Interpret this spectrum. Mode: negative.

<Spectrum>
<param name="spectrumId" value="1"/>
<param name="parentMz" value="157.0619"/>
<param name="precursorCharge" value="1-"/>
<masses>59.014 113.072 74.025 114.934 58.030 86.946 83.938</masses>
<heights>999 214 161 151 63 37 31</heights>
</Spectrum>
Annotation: The ion is C6H9N2O3-. Eluted at 174 s. Energy setting: 40.
Fragment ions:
- 58.030: C2H4NO- (C4H5NO2 lost)
- 59.014: C2H3O2- (C4H6N2O lost)
- 74.025: C2H4NO2- (C4H5NO lost)
- 113.072: C5H9N2O- (CO2 lost)

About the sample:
Mass spectrometer: Thermo Orbitrap Exploris 120
Run type: pooled QC
Sample metadata: chromatography: HILIC; Premier ZHILIC column (2.1 × 100 mm, 1.7 μm); material: Colon
Dataset: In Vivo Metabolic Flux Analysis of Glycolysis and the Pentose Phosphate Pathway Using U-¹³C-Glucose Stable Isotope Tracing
